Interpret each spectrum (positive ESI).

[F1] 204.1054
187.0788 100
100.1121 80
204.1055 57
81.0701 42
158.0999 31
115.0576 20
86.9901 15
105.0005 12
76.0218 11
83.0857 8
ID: Composition C9H18NO2S+; not identified further. Likely class: Carboxylic acids and derivatives. Estimated probability 1.00. Elutes at 2.4 min.
Fragment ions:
- 76.0218 C2H6NS+
- 81.0701 C6H9+
- 83.0857 C6H11+
- 86.9901 C3H3OS+
- 100.1121 C6H14N+
- 105.0005 C3H5O2S+ loss of C6H13N
- 115.0576 C6H11S+ loss of C3H7NO2
- 158.0999 C8H16NS+ loss of CH2O2
- 187.0788 C9H15O2S+ loss of NH3
- 204.1055 precursor

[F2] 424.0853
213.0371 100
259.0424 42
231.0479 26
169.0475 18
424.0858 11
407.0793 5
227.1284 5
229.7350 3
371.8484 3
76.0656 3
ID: C16H19NNaO11+; most likely C16H19NO11 as [M+Na]+. No structure assigned. This ion alone may not settle the call. Estimated probability 0.91. Elutes at 2.5 min.
Fragment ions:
- 169.0475 C6H10NaO4+
- 213.0371 C7H10NaO6+
- 231.0479 C7H12NaO7+
- 259.0424 C8H12NaO8+
- 424.0858 precursor

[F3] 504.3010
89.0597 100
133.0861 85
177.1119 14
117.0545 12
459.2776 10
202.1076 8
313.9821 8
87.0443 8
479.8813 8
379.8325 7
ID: C21H46NO12+; most likely C21H42O12 as [M+NH4]+. No structure assigned. Likely class: Carboxylic acids and derivatives. Estimated probability 0.94. Elutes at 2.5 min.
Fragment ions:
- 87.0443 C4H7O2+
- 89.0597 C4H9O2+
- 117.0545 C5H9O3+
- 133.0861 C6H13O3+
- 177.1119 C8H17O4+
- 202.1076 C9H16NO4+
- 459.2776 C20H43O11+ loss of CH3NO
Chance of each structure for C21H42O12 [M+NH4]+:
- O=C(O)CCOCCOCCOCCOCCOCCOCCOCCOCCOCCO: 0.14
- COC(=O)COCCOCCOCCOCCOCCOCCOCCOCCOCCO: 0.07
- not listed: 0.79

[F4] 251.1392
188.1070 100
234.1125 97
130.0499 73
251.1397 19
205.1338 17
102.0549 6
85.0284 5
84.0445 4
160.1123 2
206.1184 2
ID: C13H19N2O3+; most likely C13H18N2O3 as [M+H]+. No structure assigned. Likely class: Carboxylic acids and derivatives. Estimated probability 1.00. Elutes at 2.8 min.
Fragment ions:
- 85.0284 C4H5O2+
- 102.0549 C4H8NO2+
- 130.0499 C5H8NO3+
- 188.1070 C12H14NO+ loss of CH5NO2
- 205.1338 C12H17N2O+ loss of CH2O2
- 234.1125 C13H16NO3+ loss of NH3
- 251.1397 precursor
Chance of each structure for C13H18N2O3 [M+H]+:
- Cc1cccc(C)c1NC(CCC(N)=O)C(=O)O (in silico): 0.15
- 5-amino-5-oxo-2-(2-phenylethylamino)pentanoic acid, NC(=O)CCC(NCCc1ccccc1)C(=O)O: 0.07
- not listed: 0.78

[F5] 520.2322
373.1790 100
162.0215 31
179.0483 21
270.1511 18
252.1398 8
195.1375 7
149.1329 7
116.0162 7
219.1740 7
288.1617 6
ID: C22H38N3O9S+; most likely C22H37N3O9S as [M+H]+. No structure assigned. Likely class: Carboxylic acids and derivatives. Estimated probability 0.92. Elutes at 2.8 min.
Fragment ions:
- 116.0162 C4H6NOS+
- 149.1329 C11H17+
- 162.0215 C5H8NO3S+
- 195.1375 C12H19O2+
- 219.1740 C15H23O+
- 270.1511 C14H24NO2S+
- 288.1617 C14H26NO3S+
- 373.1790 C17H29N2O5S+

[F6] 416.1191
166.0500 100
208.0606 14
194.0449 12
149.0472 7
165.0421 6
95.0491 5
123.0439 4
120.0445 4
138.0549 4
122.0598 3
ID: C17H22NO11+; most likely C17H21NO11 as [M+H]+. No structure assigned. Estimated probability 0.94. Elutes at 2.8 min.
Fragment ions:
- 95.0491 C6H7O+
- 120.0445 C7H6NO+
- 123.0439 C7H7O2+
- 166.0500 C8H8NO3+
- 194.0449 C9H8NO4+
- 208.0606 C10H10NO4+

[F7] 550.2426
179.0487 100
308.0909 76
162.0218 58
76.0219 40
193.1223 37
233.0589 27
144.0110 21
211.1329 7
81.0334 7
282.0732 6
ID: C23H40N3O10S+; most likely C23H39N3O10S as [M+H]+. No structure assigned. Likely class: Carboxylic acids and derivatives. Estimated probability 0.96. Elutes at 2.8 min.
Fragment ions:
- 76.0219 C2H6NS+
- 81.0334 C5H5O+
- 144.0110 C5H6NO2S+
- 162.0218 C5H8NO3S+
- 193.1223 C12H17O2+
- 211.1329 C12H19O3+
- 308.0909 C10H18N3O6S+

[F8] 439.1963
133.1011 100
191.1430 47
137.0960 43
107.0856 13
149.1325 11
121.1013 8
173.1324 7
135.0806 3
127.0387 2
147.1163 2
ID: Composition C22H31O9+; not identified further. Estimated probability 0.94. Elutes at 3.0 min.
Fragment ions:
- 107.0856 C8H11+
- 121.1013 C9H13+
- 133.1011 C10H13+
- 137.0960 C9H13O+
- 149.1325 C11H17+
- 173.1324 C13H17+
- 191.1430 C13H19O+

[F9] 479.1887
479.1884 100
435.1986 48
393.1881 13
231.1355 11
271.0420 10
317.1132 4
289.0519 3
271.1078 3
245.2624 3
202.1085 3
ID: C22H32NaO10+; most likely C22H32O10 as [M+Na]+. No structure assigned. Estimated probability 0.94. Elutes at 3.0 min.
Fragment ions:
- 231.1355 C13H20NaO2+
- 271.0420 C9H12NaO8+
- 289.0519 C9H14NaO9+
- 393.1881 C19H30NaO7+ loss of C3H2O3
- 435.1986 C21H32NaO8+ loss of CO2
- 479.1884 precursor
Chance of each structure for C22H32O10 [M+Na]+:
- CC1=CC(=O)CC(C)(C)C1C=CC(C)OC1OC(COC(=O)CC(=O)O)C(O)C(O)C1O (in silico): 0.16
- not listed: 0.84

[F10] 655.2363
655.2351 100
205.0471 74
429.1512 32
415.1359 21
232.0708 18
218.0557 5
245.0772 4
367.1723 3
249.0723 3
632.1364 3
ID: C32H40NaO13+; most likely C32H40O13 as [M+Na]+. No structure assigned. Estimated probability 0.96. Elutes at 3.0 min.
Fragment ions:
- 205.0471 C9H10NaO4+
- 232.0708 C11H13NaO4+•
- 245.0772 C12H14NaO4+
- 249.0723 C11H14NaO5+
- 367.1723 C17H28NaO7+
- 415.1359 C20H24NaO8+
- 429.1512 C21H26NaO8+
- 655.2351 precursor
Chance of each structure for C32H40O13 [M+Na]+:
- COc1cc(C(O)C(CO)Oc2c(OC)cc(C(O)C(CO)Oc3c(OC)cc(C=CCO)cc3OC)cc2OC)ccc1O (in silico): 0.08
- COc1cc(C(O)C(CO)Oc2c(OC)cc(C=CCO)cc2OC)ccc1OC(CO)C(O)c1cc(OC)c(O)c(OC)c1 (in silico): 0.03
- not listed: 0.89

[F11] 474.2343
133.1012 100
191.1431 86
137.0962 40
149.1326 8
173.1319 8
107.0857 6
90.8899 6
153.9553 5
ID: C22H36NO10+; most likely C22H32O10 as [M+NH4]+. No structure assigned. Likely class: Fatty Acyls. Estimated probability 0.98. Elutes at 3.0 min.
Fragment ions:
- 107.0857 C8H11+
- 133.1012 C10H13+
- 137.0962 C9H13O+
- 149.1326 C11H17+
- 173.1319 C13H17+
- 191.1431 C13H19O+
Chance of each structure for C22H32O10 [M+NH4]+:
- CC1=CC(=O)CC(C)(C)C1C=CC(C)OC1OC(COC(=O)CC(=O)O)C(O)C(O)C1O (in silico): 0.18
- not listed: 0.82

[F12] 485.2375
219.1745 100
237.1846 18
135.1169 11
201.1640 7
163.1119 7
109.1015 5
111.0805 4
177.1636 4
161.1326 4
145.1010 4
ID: Composition C24H37O10+; not identified further. Likely class: Prenol lipids. Estimated probability 0.98. Elutes at 3.0 min.
Fragment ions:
- 109.1015 C8H13+
- 111.0805 C7H11O+
- 135.1169 C10H15+
- 163.1119 C11H15O+
- 177.1636 C13H21+
- 201.1640 C15H21+
- 219.1745 C15H23O+
- 237.1846 C15H25O2+

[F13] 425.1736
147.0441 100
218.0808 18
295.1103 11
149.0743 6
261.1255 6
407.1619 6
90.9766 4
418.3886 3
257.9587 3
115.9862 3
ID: C20H29N2O6S+; most likely C20H28N2O6S as [M+H]+. No structure assigned. Estimated probability 0.97. Elutes at 3.0 min.
Fragment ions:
- 147.0441 C9H7O2+
- 149.0743 C5H13N2OS+
- 218.0808 C12H12NO3+
- 261.1255 C11H21N2O3S+
- 295.1103 C14H19N2O3S+
- 407.1619 C20H27N2O5S+ loss of H2O
Chance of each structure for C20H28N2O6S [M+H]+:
- CC(C)(CO)C(O)C(=O)NCCC(=O)NCCSC(=O)C=Cc1ccc(O)cc1 (in silico): 0.17
- not listed: 0.83

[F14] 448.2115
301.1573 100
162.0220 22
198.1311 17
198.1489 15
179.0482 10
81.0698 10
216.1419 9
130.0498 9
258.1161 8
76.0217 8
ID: C19H34N3O7S+; most likely C19H33N3O7S as [M+H]+. No structure assigned. Likely class: Carboxylic acids and derivatives. Estimated probability 0.94. Elutes at 3.1 min.
Fragment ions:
- 76.0217 C2H6NS+
- 81.0698 C6H9+
- 130.0498 C5H8NO3+
- 162.0220 C5H8NO3S+
- 198.1311 C11H20NS+
- 198.1489 C11H20NO2+
- 216.1419 C11H22NOS+
- 258.1161 C12H20NO3S+
- 301.1573 C14H25N2O3S+
Chance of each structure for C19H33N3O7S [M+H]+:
- CCCCCCC(CC=O)SCC(NC(=O)CCC(N)C(=O)O)C(=O)NCC(=O)O: 0.42
- CCCCCCCC(C=O)SCC(NC(=O)CCC(N)C(=O)O)C(=O)NCC(=O)O (in silico): 0.04
- not listed: 0.54

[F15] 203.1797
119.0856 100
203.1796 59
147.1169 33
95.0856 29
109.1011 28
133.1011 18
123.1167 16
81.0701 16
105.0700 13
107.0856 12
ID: Composition C15H23+; not identified further. Estimated probability 1.00. Elutes at 3.2 min.
Fragment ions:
- 81.0701 C6H9+
- 95.0856 C7H11+
- 105.0700 C8H9+ loss of C7H14
- 107.0856 C8H11+ loss of C7H12
- 109.1011 C8H13+ loss of C7H10
- 119.0856 C9H11+ loss of C6H12
- 123.1167 C9H15+ loss of C6H8
- 133.1011 C10H13+ loss of C5H10
- 147.1169 C11H15+ loss of C4H8
- 203.1796 precursor

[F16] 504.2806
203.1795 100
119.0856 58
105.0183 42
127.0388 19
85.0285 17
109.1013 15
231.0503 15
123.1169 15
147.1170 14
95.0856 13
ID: C24H42NO10+; most likely C24H38O10 as [M+NH4]+. No structure assigned. Likely class: Prenol lipids. Estimated probability 0.94. Elutes at 3.2 min.
Fragment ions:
- 85.0285 C4H5O2+
- 95.0856 C7H11+
- 105.0183 C3H5O4+
- 109.1013 C8H13+
- 119.0856 C9H11+
- 123.1169 C9H15+
- 127.0388 C6H7O3+
- 147.1170 C11H15+
- 203.1795 C15H23+
- 231.0503 C9H11O7+

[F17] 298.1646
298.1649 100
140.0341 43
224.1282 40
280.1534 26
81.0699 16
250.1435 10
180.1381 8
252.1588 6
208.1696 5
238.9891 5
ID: C15H24NO5+; most likely C15H23NO5 as [M+H]+. No structure assigned. Estimated probability 0.84. Elutes at 3.4 min.
Fragment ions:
- 81.0699 C6H9+
- 140.0341 C6H6NO3+
- 180.1381 C11H18NO+
- 208.1696 C13H22NO+ loss of C2H2O4
- 224.1282 C12H18NO3+ loss of C3H6O2
- 250.1435 C14H20NO3+ loss of CH4O2
- 252.1588 C14H22NO3+ loss of CH2O2
- 280.1534 C15H22NO4+ loss of H2O
- 298.1649 precursor

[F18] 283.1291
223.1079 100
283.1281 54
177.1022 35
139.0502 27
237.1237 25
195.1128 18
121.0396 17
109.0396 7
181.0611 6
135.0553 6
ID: C13H19N2O5+; most likely C13H18N2O5 as [M+H]+. No structure assigned. Likely class: Carboxylic acids and derivatives. Estimated probability 0.98. Elutes at 3.4 min.
Fragment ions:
- 109.0396 C5H5N2O+
- 121.0396 C6H5N2O+
- 135.0553 C7H7N2O+
- 139.0502 C6H7N2O2+
- 177.1022 C10H13N2O+
- 181.0611 C8H9N2O3+
- 195.1128 C10H15N2O2+ loss of C3H4O3
- 223.1079 C11H15N2O3+ loss of C2H4O2
- 237.1237 C12H17N2O3+ loss of CH2O2
- 283.1281 precursor

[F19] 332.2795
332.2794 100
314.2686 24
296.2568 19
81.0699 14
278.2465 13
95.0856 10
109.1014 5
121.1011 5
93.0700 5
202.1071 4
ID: C18H38NO4+; most likely C18H37NO4 as [M+H]+. No structure assigned. Estimated probability 0.87. Elutes at 3.4 min.
Fragment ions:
- 81.0699 C6H9+
- 93.0700 C7H9+
- 95.0856 C7H11+
- 109.1014 C8H13+
- 121.1011 C9H13+
- 278.2465 C18H32NO+ loss of 3 H2O
- 296.2568 C18H34NO2+ loss of 2 H2O
- 314.2686 C18H36NO3+ loss of H2O
- 332.2794 precursor

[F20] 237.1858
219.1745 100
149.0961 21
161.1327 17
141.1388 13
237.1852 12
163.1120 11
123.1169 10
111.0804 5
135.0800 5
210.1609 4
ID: Composition C15H25O2+; not identified further. Likely class: Prenol lipids. Estimated probability 1.00. Elutes at 3.5 min.
Fragment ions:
- 111.0804 C7H11O+
- 123.1169 C9H15+
- 135.0800 C9H11O+
- 149.0961 C10H13O+ loss of C5H12O
- 161.1327 C12H17+ loss of C3H8O2
- 163.1120 C11H15O+ loss of C4H10O
- 219.1745 C15H23O+ loss of H2O
- 237.1852 precursor

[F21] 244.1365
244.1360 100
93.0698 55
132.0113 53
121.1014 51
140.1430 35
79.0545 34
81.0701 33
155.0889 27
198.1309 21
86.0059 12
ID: C12H22NO2S+; most likely C12H21NO2S as [M+H]+. No structure assigned. Likely class: Carboxylic acids and derivatives. Estimated probability 0.82. Elutes at 3.5 min.
Fragment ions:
- 79.0545 C6H7+
- 81.0701 C6H9+
- 86.0059 C3H4NS+
- 93.0698 C7H9+
- 121.1014 C9H13+
- 132.0113 C4H6NO2S+
- 140.1430 C9H18N+
- 155.0889 C9H15S+ loss of C3H7NO2
- 198.1309 C11H20NS+ loss of CH2O2
- 244.1360 precursor
Chance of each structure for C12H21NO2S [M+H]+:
- CCCCCC=CCC1NC(C(=O)O)CS1 (in silico): 0.17
- CC(C)=CCCC(C)C1NC(C(=O)O)CS1: 0.04
- not listed: 0.79

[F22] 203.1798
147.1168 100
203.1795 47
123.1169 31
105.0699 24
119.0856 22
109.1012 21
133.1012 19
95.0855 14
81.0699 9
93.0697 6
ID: Composition C15H23+; not identified further. Estimated probability 1.00. Elutes at 3.6 min.
Fragment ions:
- 81.0699 C6H9+
- 93.0697 C7H9+
- 95.0855 C7H11+
- 105.0699 C8H9+ loss of C7H14
- 109.1012 C8H13+ loss of C7H10
- 119.0856 C9H11+ loss of C6H12
- 123.1169 C9H15+ loss of C6H8
- 133.1012 C10H13+ loss of C5H10
- 147.1168 C11H15+ loss of C4H8
- 203.1795 precursor

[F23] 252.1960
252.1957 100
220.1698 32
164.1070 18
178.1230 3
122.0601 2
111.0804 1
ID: Composition C15H26NO2+; not identified further. Estimated probability 1.00. Elutes at 3.7 min.
Fragment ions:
- 122.0601 C7H8NO+
- 164.1070 C10H14NO+ loss of C5H12O
- 178.1230 C11H16NO+ loss of C4H10O
- 220.1698 C14H22NO+ loss of CH4O
- 252.1957 precursor

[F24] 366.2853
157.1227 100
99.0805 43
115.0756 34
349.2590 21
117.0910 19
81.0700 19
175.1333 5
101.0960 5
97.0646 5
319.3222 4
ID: C18H40NO6+; most likely C18H36O6 as [M+NH4]+. No structure assigned. Estimated probability 0.96. Elutes at 4.1 min.
Fragment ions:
- 81.0700 C6H9+
- 97.0646 C6H9O+
- 99.0805 C6H11O+
- 101.0960 C6H13O+
- 115.0756 C6H11O2+
- 117.0910 C6H13O2+
- 157.1227 C9H17O2+
- 175.1333 C9H19O3+
- 349.2590 C18H37O6+ loss of NH3
Chance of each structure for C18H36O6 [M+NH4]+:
- C=CCOCC(C)OCC(C)OCC(C)OCC(C)OCC(C)O: 0.17
- CC1COC(C)COC(C)COC(C)COC(C)COC(C)CO1: 0.11
- 1,5,9,13,17,21-hexaoxacyclotetracosane, C1COCCCOCCCOCCCOCCCOCCCOC1: 0.07
- C=CCOC(C)COC(C)COC(C)COC(C)COC(C)CO: 0.04
- not listed: 0.61

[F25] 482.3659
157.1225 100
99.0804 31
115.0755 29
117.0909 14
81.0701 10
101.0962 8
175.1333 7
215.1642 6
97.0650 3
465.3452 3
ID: C24H52NO8+; most likely C24H48O8 as [M+NH4]+. No structure assigned. Estimated probability 0.99. Elutes at 4.8 min.
Fragment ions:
- 81.0701 C6H9+
- 99.0804 C6H11O+
- 101.0962 C6H13O+
- 115.0755 C6H11O2+
- 117.0909 C6H13O2+
- 157.1225 C9H17O2+
- 175.1333 C9H19O3+
- 215.1642 C12H23O3+
Chance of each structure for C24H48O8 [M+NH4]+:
- C=CCOCC(C)OCC(C)OCC(C)OCC(C)OCC(C)OCC(C)OCC(C)O (in silico): 0.16
- 1,5,9,13,17,21,25,29-octaoxacyclodotriacontane, C1COCCCOCCCOCCCOCCCOCCCOCCCOCCCOC1: 0.05
- CCC(C)(C)C(=O)OCCCOCCCOCCCOCCCOCCCOCCCO: 0.05
- not listed: 0.74

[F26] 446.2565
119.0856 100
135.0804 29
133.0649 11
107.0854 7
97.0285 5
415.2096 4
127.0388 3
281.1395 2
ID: C25H36NO6+; most likely C25H32O6 as [M+NH4]+. No structure assigned. Estimated probability 0.90. Elutes at 4.9 min.
Fragment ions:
- 97.0285 C5H5O2+
- 107.0854 C8H11+
- 119.0856 C9H11+
- 133.0649 C9H9O+
- 135.0804 C9H11O+
- 415.2096 C24H31O6+ loss of CH5N
Chance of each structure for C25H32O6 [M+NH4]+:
- Cc1ccc(C2OC(C(O)CO)C3OC(c4ccc(C)c(C)c4)OC(C)C3O2)cc1C: 0.13
- Cc1ccc(C2OC3COC(c4ccc(C(C)C)cc4)OC3C(C(O)CO)O2)cc1C: 0.09
- Cc1ccc(C2OCC3OC(c4ccc(C(C)C)cc4)OC(C(O)CO)C3O2)cc1C: 0.05
- not listed: 0.73

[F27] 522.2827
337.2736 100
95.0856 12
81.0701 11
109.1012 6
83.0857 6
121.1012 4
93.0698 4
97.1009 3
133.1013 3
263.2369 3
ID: Composition C24H45NO9P+; not identified further. Likely class: Glycerophospholipids. Estimated probability 1.00. Elutes at 5.0 min.
Fragment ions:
- 81.0701 C6H9+
- 83.0857 C6H11+
- 95.0856 C7H11+
- 109.1012 C8H13+
- 337.2736 C21H37O3+

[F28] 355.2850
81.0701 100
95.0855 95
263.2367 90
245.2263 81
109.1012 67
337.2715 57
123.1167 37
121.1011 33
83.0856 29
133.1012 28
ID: Composition C21H39O4+; not identified further. Estimated probability 1.00. Elutes at 5.0 min.
Fragment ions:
- 81.0701 C6H9+
- 83.0856 C6H11+
- 95.0855 C7H11+
- 109.1012 C8H13+
- 121.1011 C9H13+
- 123.1167 C9H15+
- 133.1012 C10H13+
- 245.2263 C18H29+
- 263.2367 C18H31O+ loss of C3H8O3

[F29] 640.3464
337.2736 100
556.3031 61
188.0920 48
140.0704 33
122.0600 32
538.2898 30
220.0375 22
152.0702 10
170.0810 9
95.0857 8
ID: C29H55NO12P+; most likely C29H54NO12P as [M+H]+. No structure assigned. Estimated probability 0.91. Elutes at 5.0 min.
Fragment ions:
- 95.0857 C7H11+
- 122.0600 C7H8NO+
- 140.0704 C7H10NO2+
- 152.0702 C8H10NO2+
- 170.0810 C8H12NO3+
- 188.0920 C8H14NO4+
- 220.0375 C7H11NO5P+
- 337.2736 C21H37O3+
- 556.3031 C28H47NO8P+ loss of CH8O4
Chance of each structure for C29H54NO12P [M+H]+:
- CCCCCC=CCC=CCCCCCCCC(=O)OCC(O)COP(=O)(O)OCCNCC1(O)OCC(O)C(O)C1O: 0.39
- CCCCCC=CCC=CCCCCCCCC(=O)OC(CO)COP(=O)(O)OCCNCC1(O)OCC(O)C(O)C1O: 0.27
- Hexosyl LPE 18:2, CCCCCC=CCC=CCCCCCCCC(=O)OC(CO)COP(=O)(O)OCCNC1OC(CO)C(O)C(O)C1O: 0.06
- not listed: 0.28

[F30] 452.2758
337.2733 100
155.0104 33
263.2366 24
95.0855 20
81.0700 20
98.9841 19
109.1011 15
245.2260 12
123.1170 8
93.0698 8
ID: Composition C21H43NO7P+; not identified further. Likely class: Glycerophospholipids. Estimated probability 0.99. Elutes at 5.2 min.
Fragment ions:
- 81.0700 C6H9+
- 93.0698 C7H9+
- 95.0855 C7H11+
- 98.9841 H4O4P+
- 109.1011 C8H13+
- 123.1170 C9H15+
- 155.0104 C3H8O5P+
- 245.2260 C18H29+
- 263.2366 C18H31O+

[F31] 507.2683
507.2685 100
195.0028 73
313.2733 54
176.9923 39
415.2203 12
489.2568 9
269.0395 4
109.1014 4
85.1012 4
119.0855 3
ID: Lipid LPG 16:0 (C22H45O9P, [M+Na]+); chains and positions are not fixed. Estimated probability 0.93. Elutes at 5.2 min.
Fragment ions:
- 85.1012 C6H13+
- 109.1014 C8H13+
- 119.0855 C9H11+
- 176.9923 C3H7NaO5P+
- 195.0028 C3H9NaO6P+
- 313.2733 C19H37O3+
- 415.2203 C19H37NaO6P+ loss of C3H8O3
- 489.2568 C22H43NaO8P+ loss of H2O
- 507.2685 precursor

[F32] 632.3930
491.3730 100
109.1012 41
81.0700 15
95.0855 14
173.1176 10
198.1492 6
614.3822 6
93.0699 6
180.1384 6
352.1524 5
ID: Composition C32H59NO9P+; not identified further. Likely class: Glycerophospholipids. Estimated probability 0.96. Elutes at 5.4 min.
Fragment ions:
- 81.0700 C6H9+
- 93.0699 C7H9+
- 95.0855 C7H11+
- 109.1012 C8H13+
- 173.1176 C9H17O3+
- 180.1384 C11H18NO+
- 198.1492 C11H20NO2+
- 352.1524 C14H27NO7P+
- 491.3730 C30H51O5+
- 614.3822 C32H57NO8P+ loss of H2O

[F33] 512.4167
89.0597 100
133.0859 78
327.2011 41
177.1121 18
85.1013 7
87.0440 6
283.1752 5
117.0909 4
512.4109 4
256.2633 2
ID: C26H58NO8+; most likely C26H54O8 as [M+NH4]+. No structure assigned. Likely class: Organooxygen compounds. Estimated probability 0.96. Elutes at 5.4 min.
Fragment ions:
- 85.1013 C6H13+
- 87.0440 C4H7O2+
- 89.0597 C4H9O2+
- 117.0909 C6H13O2+
- 133.0859 C6H13O3+
- 177.1121 C8H17O4+
- 283.1752 C12H27O7+
- 327.2011 C14H31O8+
- 512.4109 precursor
Chance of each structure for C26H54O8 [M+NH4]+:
- Dodecylheptaglycol, CCCCCCCCCCCCOCCOCCOCCOCCOCCOCCOCCO: 0.30
- CCCCCCCCCCC(C)OCCOCCOCCOCCOCCOCCOCCO (in silico): 0.05
- not listed: 0.65

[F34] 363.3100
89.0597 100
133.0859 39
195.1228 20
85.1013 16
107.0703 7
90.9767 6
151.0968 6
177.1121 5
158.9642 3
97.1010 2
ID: Composition C20H43O5+; not identified further. Likely class: Organooxygen compounds. Estimated probability 1.00. Elutes at 5.5 min.
Fragment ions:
- 85.1013 C6H13+
- 107.0703 C4H11O3+
- 151.0968 C6H15O4+
- 195.1228 C8H19O5+

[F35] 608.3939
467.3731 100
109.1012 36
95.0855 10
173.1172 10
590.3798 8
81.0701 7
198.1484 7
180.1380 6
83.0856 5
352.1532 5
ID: Composition C30H59NO9P+; not identified further. Likely class: Glycerophospholipids. Estimated probability 0.99. Elutes at 5.5 min.
Fragment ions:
- 81.0701 C6H9+
- 83.0856 C6H11+
- 95.0855 C7H11+
- 109.1012 C8H13+
- 173.1172 C9H17O3+
- 180.1380 C11H18NO+
- 198.1484 C11H20NO2+
- 352.1532 C14H27NO7P+
- 467.3731 C28H51O5+
- 590.3798 C30H57NO8P+ loss of H2O

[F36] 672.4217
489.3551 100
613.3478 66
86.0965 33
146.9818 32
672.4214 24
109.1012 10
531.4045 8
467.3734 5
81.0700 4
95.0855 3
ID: Lipid PC 25:1;O (C33H64NO9P, [M+Na]+); chains and positions are not fixed. Estimated probability 0.94. Elutes at 5.5 min.
Fragment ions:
- 81.0700 C6H9+
- 86.0965 C5H12N+
- 109.1012 C8H13+
- 146.9818 C2H5NaO4P+
- 613.3478 C30H55NaO9P+ loss of C3H9N
- 672.4214 precursor

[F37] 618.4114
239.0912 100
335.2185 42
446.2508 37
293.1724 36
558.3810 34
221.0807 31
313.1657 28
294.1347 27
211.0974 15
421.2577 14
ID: Not annotated. Elutes at 5.8 min.

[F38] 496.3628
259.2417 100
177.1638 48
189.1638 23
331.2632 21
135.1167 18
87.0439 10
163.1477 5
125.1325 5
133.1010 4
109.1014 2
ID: C28H50NO6+; most likely C28H46O6 as [M+NH4]+. No structure assigned. Likely class: Prenol lipids. Estimated probability 0.98. Elutes at 5.9 min.
Fragment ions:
- 87.0439 C4H7O2+
- 125.1325 C9H17+
- 135.1167 C10H15+
- 163.1477 C12H19+
- 177.1638 C13H21+
- 189.1638 C14H21+
- 259.2417 C19H31+
- 331.2632 C22H35O2+

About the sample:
Species: Zea mays, Bacillus subtilis
MS platform: Q-Exactive
Preparation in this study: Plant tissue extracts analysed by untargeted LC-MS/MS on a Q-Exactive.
Sample metadata: time: time point T4; material: root
Title: Corn Time Laps II
